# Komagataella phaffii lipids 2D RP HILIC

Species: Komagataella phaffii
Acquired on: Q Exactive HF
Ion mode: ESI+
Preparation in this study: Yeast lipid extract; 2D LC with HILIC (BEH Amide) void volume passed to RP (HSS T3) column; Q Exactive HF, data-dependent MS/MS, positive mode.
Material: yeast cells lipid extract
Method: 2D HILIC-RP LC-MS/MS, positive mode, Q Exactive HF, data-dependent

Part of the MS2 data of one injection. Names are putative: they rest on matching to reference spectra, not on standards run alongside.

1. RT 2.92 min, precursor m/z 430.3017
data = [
    (59.0494, 10, "C3H7O+"),
    (89.0597, 100, "C4H9O2+"),
    (103.0753, 26, "C5H11O2+"),
    (133.0861, 93, "C6H13O3+"),
    (147.1016, 27, "C7H15O3+"),
    (177.1119, 9, "C8H17O4+"),
    (180.0032, 4),
    (191.1266, 6),
    (276.1203, 4),
    (304.3452, 14)
]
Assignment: Ion C19H44NO9+, likely [M+NH4]+ of C19H40O9; structure open. Likely class: Organooxygen compounds. Estimated probability 0.98.

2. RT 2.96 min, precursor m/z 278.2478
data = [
    (67.0544, 19, "C5H7+"),
    (81.0700, 61, "C6H9+ loss of C12H23NO"),
    (95.0857, 56, "C7H11+ loss of C11H21NO"),
    (109.1016, 38, "C8H13+ loss of C10H19NO"),
    (123.1171, 19, "C9H15+ loss of C9H17NO"),
    (149.1321, 23, "C11H17+ loss of C7H15NO"),
    (163.1481, 16, "C12H19+ loss of C6H13NO"),
    (243.2110, 62, "C18H27+ loss of H2O + NH3"),
    (261.2206, 100, "C18H29O+ loss of NH3"),
    (278.2473, 17, "C18H32NO+ (precursor)")
]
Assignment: The ion is C18H32NO+. Estimated probability 0.96.

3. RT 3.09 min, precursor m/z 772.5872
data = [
    (72.0808, 15, "C4H10N+"),
    (95.0850, 6, "C7H11+"),
    (170.0575, 27, "C4H13NO4P+"),
    (265.2531, 15, "C18H33O+"),
    (304.3597, 9),
    (603.5352, 100, "C39H71O4+ loss of C4H12NO4P")
]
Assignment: Ion C43H83NO8P+, likely [M+H]+ of C43H82NO8P; structure open. Likely class: Glycerophospholipids. Estimated probability 0.93.
Structure candidates for C43H82NO8P [M+H]+, most likely first: CCCCCCCCC=CCCCCCCCC(=O)OCC(COP(=O)(O)OCCN(C)C)OC(=O)CCCCCCCC=CCCCCCCCC: 0.12; other: 0.88

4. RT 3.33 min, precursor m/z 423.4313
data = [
    (58.0653, 38, "C3H8N+"),
    (84.0809, 22, "C5H10N+"),
    (99.0916, 100, "C5H11N2+"),
    (123.1172, 13, "C9H15+"),
    (140.1431, 56, "C9H18N+"),
    (155.1539, 8, "C9H19N2+"),
    (210.8118, 6),
    (211.7513, 8),
    (304.3504, 11),
    (423.4322, 58, "C27H55N2O+ (precursor)")
]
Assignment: Ion C27H55N2O+, likely [M+H]+ of C27H54N2O; structure open. Estimated probability 0.92.
Structure candidates for C27H54N2O [M+H]+, most likely first: N-(2,2,6,6-tetramethylpiperidin-4-yl)octadecanamide, CCCCCCCCCCCCCCCCCC(=O)NC1CC(C)(C)NC(C)(C)C1: 0.39; other: 0.61

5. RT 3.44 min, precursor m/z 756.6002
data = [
    (93.0701, 4, "C7H9+"),
    (124.9566, 4),
    (259.2404, 8),
    (276.2687, 100, "C19H34N+"),
    (294.2802, 7, "C19H36NO+"),
    (300.2889, 18, "C18H38NO2+"),
    (304.3279, 9),
    (304.3660, 6),
    (558.5265, 16, "C37H68NO2+ loss of C6H14O7")
]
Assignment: [M+H]+ of HexCer 37:2;O3, C43H81NO9. Estimated probability 0.90.

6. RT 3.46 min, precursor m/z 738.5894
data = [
    (259.2422, 18, "C19H31+"),
    (276.2685, 100, "C19H34N+"),
    (294.2805, 4, "C19H36NO+"),
    (300.2888, 16, "C18H38NO2+"),
    (396.3447, 5),
    (558.5200, 12),
    (560.5385, 5, "C37H70NO2+ loss of C6H10O6")
]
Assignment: Ion C43H80NO8+, likely [M+H]+ of C43H79NO8; structure open. Likely class: Sphingolipids. Estimated probability 0.97.

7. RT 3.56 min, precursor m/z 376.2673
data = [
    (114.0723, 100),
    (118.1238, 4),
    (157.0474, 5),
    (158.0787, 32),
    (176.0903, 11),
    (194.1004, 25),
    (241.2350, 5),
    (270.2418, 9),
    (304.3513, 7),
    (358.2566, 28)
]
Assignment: No confident match or formula.

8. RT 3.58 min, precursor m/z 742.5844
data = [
    (143.0491, 6, "C10H7O+"),
    (161.1365, 6),
    (262.2529, 100, "C18H32N+"),
    (276.2686, 13, "C19H34N+"),
    (280.2640, 6, "C18H34NO+"),
    (292.6968, 5),
    (300.2881, 9),
    (352.1405, 6),
    (544.5107, 13, "C36H66NO2+ loss of C6H14O7"),
    (562.5225, 7, "C36H68NO3+ loss of C6H12O6")
]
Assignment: Ion C42H80NO9+, likely [M+H]+ of C42H79NO9; structure open. Likely class: Sphingolipids. Estimated probability 0.96.

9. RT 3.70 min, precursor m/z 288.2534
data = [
    (88.0758, 50, "C4H10NO+"),
    (106.0863, 100, "C4H12NO2+ loss of C12H22O"),
    (227.2006, 23, "C14H27O2+ loss of C2H7NO"),
    (288.2535, 13, "C16H34NO3+ (precursor)")
]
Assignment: Neutral formula C16H33NO3 ([M+H]+); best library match Lauryl diethanolamide, SMILES CCCCCCCCCCCC(=O)N(CCO)CCO. The spectrum does not place double bonds or branches. (Lipids and lipid-like molecules > Fatty Acyls)

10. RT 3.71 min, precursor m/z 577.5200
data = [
    (57.0702, 21, "C4H9+"),
    (69.0698, 20, "C5H9+"),
    (71.0857, 31, "C5H11+"),
    (81.0698, 24, "C6H9+"),
    (83.0856, 35, "C6H11+"),
    (85.1013, 27, "C6H13+"),
    (95.0856, 43, "C7H11+"),
    (97.1014, 23, "C7H13+"),
    (109.1015, 38, "C8H13+"),
    (577.5201, 100, "C37H69O4+ (precursor)")
]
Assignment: The ion is C37H69O4+. Likely class: Glycerolipids. Estimated probability 1.00.

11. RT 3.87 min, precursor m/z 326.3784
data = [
    (57.0702, 5, "C4H9+"),
    (60.8993, 2),
    (71.0855, 13, "C5H11+"),
    (85.1010, 10, "C6H13+"),
    (136.9853, 2),
    (212.9135, 12),
    (304.3618, 2),
    (326.3787, 100, "C22H48N+ (precursor)")
]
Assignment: The ion is C22H48N+. Likely class: Organonitrogen compounds. Estimated probability 0.98.

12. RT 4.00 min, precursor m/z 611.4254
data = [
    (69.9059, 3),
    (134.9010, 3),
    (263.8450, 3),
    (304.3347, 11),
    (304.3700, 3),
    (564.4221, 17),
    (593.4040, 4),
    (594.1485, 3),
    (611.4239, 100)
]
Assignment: No confident match or formula.

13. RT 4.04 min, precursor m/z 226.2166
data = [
    (69.0700, 32, "C5H9+ loss of C9H19NO"),
    (83.0856, 27, "C6H11+ loss of C8H17NO"),
    (95.0857, 26, "C7H11+ loss of C7H17NO"),
    (97.1012, 28, "C7H13+ loss of C7H15NO"),
    (100.0757, 14, "C5H10NO+ loss of C9H18"),
    (111.1167, 19, "C8H15+ loss of C6H13NO"),
    (114.0915, 22, "C6H12NO+ loss of C8H16"),
    (191.1797, 69, "C14H23+ loss of H2O + NH3"),
    (209.1889, 43),
    (226.2168, 100, "C14H28NO+ (precursor)")
]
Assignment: The ion is C14H28NO+. Likely class: Fatty Acyls. Estimated probability 1.00.

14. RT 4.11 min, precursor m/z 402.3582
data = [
    (211.9374, 10),
    (283.2632, 100, "C18H35O2+ loss of C5H13NO2"),
    (402.3583, 31, "C23H48NO4+ (precursor)")
]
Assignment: The ion is C23H48NO4+. Estimated probability 0.95.

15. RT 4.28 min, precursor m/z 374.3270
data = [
    (255.2322, 100, "C16H31O2+ loss of C5H13NO2")
]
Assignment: The ion is C21H44NO4+. Estimated probability 0.98.

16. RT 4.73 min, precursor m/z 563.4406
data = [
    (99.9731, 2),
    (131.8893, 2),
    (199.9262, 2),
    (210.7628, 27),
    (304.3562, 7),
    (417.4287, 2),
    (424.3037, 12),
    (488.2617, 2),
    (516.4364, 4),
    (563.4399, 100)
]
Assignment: No annotation.

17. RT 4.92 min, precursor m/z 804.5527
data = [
    (86.0965, 25, "C5H12N+"),
    (146.9819, 77, "C2H5NaO4P+"),
    (599.5044, 26),
    (621.4865, 100),
    (745.4793, 18, "C41H71NaO8P+ loss of C3H9N"),
    (804.5532, 6, "C44H80NNaO8P+ (precursor)")
]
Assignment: Ion C44H80NNaO8P+, likely [M+Na]+ of C44H80NO8P; structure open. Likely class: Glycerophospholipids. Estimated probability 0.93.

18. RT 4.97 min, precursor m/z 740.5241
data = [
    (67.0544, 5, "C5H7+"),
    (81.0699, 9, "C6H9+"),
    (95.0856, 9, "C7H11+"),
    (109.1013, 6, "C8H13+"),
    (123.1169, 6, "C9H15+"),
    (184.0735, 18, "C5H15NO4P+"),
    (263.2369, 10, "C18H31O+"),
    (599.5040, 100, "C39H67O4+ loss of C2H8NO4P")
]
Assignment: The ion is C41H75NO8P+. Likely class: Glycerophospholipids. Estimated probability 1.00.

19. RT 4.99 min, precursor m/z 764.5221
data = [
    (86.0963, 7, "C5H12N+"),
    (120.9663, 40),
    (146.9819, 10, "C2H5NaO4P+"),
    (164.0084, 100, "C2H8NNaO4P+"),
    (184.0734, 74),
    (211.1070, 28),
    (304.3532, 9),
    (601.5209, 46, "C39H69O4+ loss of C2H7NNaO4P"),
    (623.5010, 97, "C39H68NaO4+ loss of C2H8NO4P"),
    (721.4822, 16, "C39H71NaO8P+ loss of C2H5N")
]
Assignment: The ion is C41H76NNaO8P+. Likely class: Glycerophospholipids. Estimated probability 0.98.

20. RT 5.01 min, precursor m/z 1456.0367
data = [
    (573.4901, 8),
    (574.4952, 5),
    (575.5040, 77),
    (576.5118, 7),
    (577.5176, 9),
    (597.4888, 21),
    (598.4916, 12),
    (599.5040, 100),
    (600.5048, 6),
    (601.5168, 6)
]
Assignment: No annotation.

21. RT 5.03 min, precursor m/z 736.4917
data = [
    (74.0964, 5, "C4H12N+"),
    (95.0854, 4, "C7H11+"),
    (120.9664, 23),
    (164.0082, 55, "C2H8NNaO4P+"),
    (184.0731, 10),
    (304.3423, 13),
    (573.4879, 30),
    (595.4725, 100),
    (693.4466, 14, "C37H67NaO8P+ loss of C2H5N")
]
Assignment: The ion is C39H72NNaO8P+. Likely class: Glycerophospholipids. Estimated probability 0.99.

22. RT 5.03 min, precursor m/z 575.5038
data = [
    (57.0702, 25, "C4H9+"),
    (67.0544, 34, "C5H7+"),
    (71.0856, 36, "C5H11+"),
    (81.0700, 70, "C6H9+"),
    (83.0856, 35, "C6H11+"),
    (85.1013, 30, "C6H13+"),
    (95.0856, 84, "C7H11+"),
    (109.1013, 47, "C8H13+"),
    (123.1169, 33, "C9H15+"),
    (575.5040, 100, "C37H67O4+ (precursor)")
]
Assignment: The ion is C37H67O4+. Likely class: Glycerolipids. Estimated probability 1.00. Co-elutes with 20, which gives this ion as a fragment: possibly formed in the source.

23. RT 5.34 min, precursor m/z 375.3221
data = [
    (88.0758, 31, "C4H10NO+"),
    (193.1551, 6, "C8H21N2O3+ loss of C12H22O"),
    (212.2197, 15),
    (212.2471, 16),
    (270.2428, 100, "C16H32NO2+ loss of C4H11NO2"),
    (304.3415, 6),
    (357.3109, 46, "C20H41N2O3+ loss of H2O"),
    (375.3200, 38, "C20H43N2O4+ (precursor)")
]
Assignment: Ion C20H43N2O4+, likely [M+H]+ of C20H42N2O4; structure open. Likely class: Fatty Acyls. Estimated probability 0.97.
Structure candidates for C20H42N2O4 [M+H]+, most likely first: CCCCCCCCCCCC(=O)N(CCO)CCN(CCO)CCO: 0.48; other: 0.52

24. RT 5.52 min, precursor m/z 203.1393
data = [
    (61.0400, 18),
    (71.0857, 5, "C5H11+ loss of C4H8N2O3"),
    (87.0554, 26, "C3H7N2O+ loss of C6H12O2"),
    (89.0344, 20, "C2H5N2O2+ loss of C7H14O"),
    (99.0805, 13, "C6H11O+ loss of C3H8N2O2"),
    (114.1281, 18, "C7H16N+ loss of C2H3NO3"),
    (125.0967, 5, "C8H13O+ loss of CH6N2O2"),
    (142.1226, 44, "C8H16NO+ loss of CH3NO2"),
    (185.1287, 4, "C9H17N2O2+ loss of H2O"),
    (203.1392, 100, "C9H19N2O3+ (precursor)")
]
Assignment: The ion is C9H19N2O3+. Estimated probability 1.00.

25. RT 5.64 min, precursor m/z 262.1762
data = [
    (88.0393, 3, "C3H6NO2+ loss of C8H18N2O2"),
    (116.0707, 56, "C5H10NO2+ loss of C6H14N2O2"),
    (130.0867, 11, "C6H12NO2+ loss of C5H12N2O2"),
    (198.1241, 25, "C9H16N3O2+ loss of C2H8O2"),
    (215.2747, 3),
    (230.1505, 35, "C10H20N3O3+ loss of CH4O"),
    (245.1494, 3, "C11H21N2O4+ loss of NH3"),
    (262.1764, 100, "C11H24N3O4+ (precursor)")
]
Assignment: Ion formula probably C11H24N3O4+. Likely class: Carboxylic acids and derivatives. Estimated probability 0.88.

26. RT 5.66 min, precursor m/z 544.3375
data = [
    (60.0810, 4, "C3H10N+"),
    (86.0965, 17, "C5H12N+"),
    (146.9819, 100, "C2H5NaO4P+"),
    (147.0807, 13, "C10H11O+"),
    (184.0735, 15),
    (339.2899, 53, "C21H39O3+"),
    (485.2638, 79, "C23H43NaO7P+ loss of C3H9N"),
    (544.3373, 15, "C26H52NNaO7P+ (precursor)")
]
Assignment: Ion C26H52NNaO7P+, likely [M+Na]+ of C26H52NO7P; structure open. Likely class: Glycerophospholipids. Estimated probability 0.98.

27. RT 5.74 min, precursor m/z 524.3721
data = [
    (104.1070, 76, "C5H14NO+"),
    (184.0734, 100, "C5H15NO4P+"),
    (506.3610, 14, "C26H53NO6P+ loss of H2O"),
    (524.3716, 20, "C26H55NO7P+ (precursor)")
]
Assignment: lysophosphatidylcholine; LPC 18:0; C26H54NO7P; [M+H]+.

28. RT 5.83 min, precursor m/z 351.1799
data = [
    (97.0648, 6, "C6H9O+"),
    (127.0756, 11, "C7H11O2+"),
    (147.0805, 100, "C10H11O+"),
    (165.0911, 6, "C10H13O2+ loss of C9H14O4"),
    (169.0857, 7, "C9H13O3+ loss of C10H14O3"),
    (334.1202, 5)
]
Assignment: The ion is C19H27O6+. Estimated probability 0.99.

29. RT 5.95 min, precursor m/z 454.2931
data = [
    (62.0601, 11, "C2H8NO+"),
    (164.1210, 5),
    (282.2809, 6, "C18H36NO+ loss of C3H9O6P"),
    (304.3499, 6),
    (313.2739, 100, "C19H37O3+ loss of C2H8NO4P"),
    (336.8019, 11),
    (426.8034, 6)
]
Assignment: lysophosphatidylethanolamine; LPE 16:0; C21H44NO7P; [M+H]+.

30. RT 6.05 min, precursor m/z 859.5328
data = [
    (283.0192, 100, "C6H13NaO9P+"),
    (304.3276, 6),
    (577.5176, 24),
    (599.5016, 19)
]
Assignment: Ion C43H81NaO13P+, likely [M+Na]+ of C43H81O13P; structure open. Likely class: Glycerophospholipids. Estimated probability 0.93.

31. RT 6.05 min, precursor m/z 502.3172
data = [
    (85.0648, 9, "C5H9O+"),
    (111.0805, 8),
    (133.1013, 100, "C10H13+"),
    (149.0963, 29, "C10H13O+"),
    (153.0911, 11, "C9H13O2+"),
    (171.1017, 28, "C9H15O3+"),
    (189.1123, 18, "C9H17O4+")
]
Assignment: [M+NH4]+ of C29H40O6; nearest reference CCCc1ccc(C2OC(C(O)CO)C3OC(c4ccc(CCC)cc4)OC(CCC)C3O2)cc1, or a close isomer. Compound class: Benzenoids / Benzene and substituted derivatives.

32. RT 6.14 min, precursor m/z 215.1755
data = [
    (112.0759, 4, "C6H10NO+ loss of C5H13NO"),
    (123.1171, 9, "C9H15+ loss of C2H8N2O2"),
    (141.1024, 4, "C7H13N2O+ loss of C4H10O"),
    (168.1385, 4, "C10H18NO+ loss of CH5NO"),
    (169.1701, 11, "C10H21N2+ loss of CH2O2"),
    (185.1650, 77, "C10H21N2O+ loss of CH2O"),
    (215.1757, 100, "C11H23N2O2+ (precursor)")
]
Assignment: Ion C11H23N2O2+, likely [M+H]+ of C11H22N2O2; structure open. Estimated probability 0.88.
Structure candidates for C11H22N2O2 [M+H]+, most likely first: CC1(C)CC(NC=O)CC(C)(C)N1CO (in silico): 0.14; N-(1-methoxy-2,2,6,6-tetramethylpiperidin-4-yl)formamide, CON1C(C)(C)CC(NC=O)CC1(C)C: 0.03; other: 0.83

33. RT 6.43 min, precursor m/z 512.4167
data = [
    (89.0598, 75, "C4H9O2+"),
    (111.0851, 5),
    (133.0862, 100, "C6H13O3+"),
    (177.1125, 11, "C8H17O4+"),
    (181.2092, 5),
    (300.9585, 7),
    (304.3565, 11),
    (327.2020, 29, "C14H31O8+ loss of C12H27N"),
    (372.1371, 5)
]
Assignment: Ion C26H58NO8+, likely [M+NH4]+ of C26H54O8; structure open. Likely class: Organooxygen compounds. Estimated probability 0.95.
Structure candidates for C26H54O8 [M+NH4]+, most likely first: Dodecylheptaglycol, CCCCCCCCCCCCOCCOCCOCCOCCOCCOCCOCCO: 0.30; CCCCCCCCCCC(C)OCCOCCOCCOCCOCCOCCOCCO (in silico): 0.05; other: 0.65

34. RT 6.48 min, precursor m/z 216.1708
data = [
    (70.0653, 6, "C4H8N+ loss of C6H14N2O2"),
    (72.0808, 15, "C4H10N+ loss of C6H12N2O2"),
    (84.0809, 100, "C5H10N+ loss of C5H12N2O2"),
    (86.0965, 16, "C5H12N+ loss of C5H10N2O2"),
    (110.0967, 16, "C7H12N+ loss of C3H10N2O2"),
    (116.0708, 14, "C5H10NO2+ loss of C5H12N2"),
    (141.1393, 6, "C8H17N2+ loss of C2H5NO2"),
    (147.1130, 10, "C6H15N2O2+ loss of C4H7N"),
    (185.1287, 19, "C9H17N2O2+ loss of CH5N"),
    (216.1707, 22, "C10H22N3O2+ (precursor)")
]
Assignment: Ion C10H22N3O2+, likely [M+H]+ of C10H21N3O2; structure open. Estimated probability 0.86.

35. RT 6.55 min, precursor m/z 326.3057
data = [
    (212.9335, 14),
    (298.3105, 100, "C19H40NO+ loss of CO"),
    (326.3055, 75, "C20H40NO2+ (precursor)")
]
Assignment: The ion is C20H40NO2+. Estimated probability 0.99.

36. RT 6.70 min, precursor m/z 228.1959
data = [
    (81.0699, 33, "C6H9+ loss of C7H17NO2"),
    (83.0854, 35, "C6H11+ loss of C7H15NO2"),
    (95.0856, 79, "C7H11+ loss of C6H15NO2"),
    (97.1013, 33, "C7H13+ loss of C6H13NO2"),
    (109.1012, 67, "C8H13+ loss of C5H13NO2"),
    (119.0857, 22, "C9H11+ loss of C4H15NO2"),
    (133.1013, 22, "C10H13+ loss of C3H13NO2"),
    (151.1485, 19, "C11H19+ loss of C2H7NO2"),
    (175.1486, 100, "C13H19+ loss of 2 H2O + NH3"),
    (193.1585, 37, "C13H21O+ loss of H2O + NH3")
]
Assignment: The ion is C13H26NO2+. Estimated probability 1.00.

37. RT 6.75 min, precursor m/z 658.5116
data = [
    (89.0599, 100, "C4H9O2+"),
    (131.0704, 6, "C6H11O3+"),
    (133.0864, 71, "C6H13O3+"),
    (137.9690, 6),
    (177.1119, 26, "C8H17O4+"),
    (212.7997, 27),
    (212.8250, 26),
    (304.3335, 10),
    (314.0931, 6),
    (357.9076, 6)
]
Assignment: Ion C33H72NO11+, likely [M+NH4]+ of C33H68O11; structure open. Likely class: Organooxygen compounds. Estimated probability 0.90.
Structure candidates for C33H68O11 [M+NH4]+, most likely first: C13-Alcohol-10-ethoxylate, CCCCCCCCCCCCCOCCOCCOCCOCCOCCOCCOCCOCCOCCOCCO: 0.30; CC(C)CCCCCCCCCCOCCOCCOCCOCCOCCOCCOCCOCCOCCOCCO: 0.04; other: 0.66

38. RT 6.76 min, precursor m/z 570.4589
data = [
    (89.0598, 99, "C4H9O2+"),
    (90.9460, 6),
    (92.0375, 5),
    (131.9906, 5),
    (133.0861, 100, "C6H13O3+"),
    (153.9462, 5),
    (177.1130, 40, "C8H17O4+"),
    (304.3320, 9),
    (304.3659, 7),
    (371.2254, 10)
]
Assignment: Ion C29H64NO9+, likely [M+NH4]+ of C29H60O9; structure open. Likely class: Organooxygen compounds. Estimated probability 0.94.
Structure candidates for C29H60O9 [M+NH4]+, most likely first: CCCCCCCCCCCC(C)OCCOCCOCCOCCOCCOCCOCCOCCO: 0.26; CCCCCCCCCCCCCOCCOCCOCCOCCOCCOCCOCCOCCO: 0.14; CCCCCCCCCCC(CC)OCCOCCOCCOCCOCCOCCOCCOCCO (in silico): 0.04; CCCCCCC(CCCCCC)OCCOCCOCCOCCOCCOCCOCCOCCO (in silico): 0.03; other: 0.53
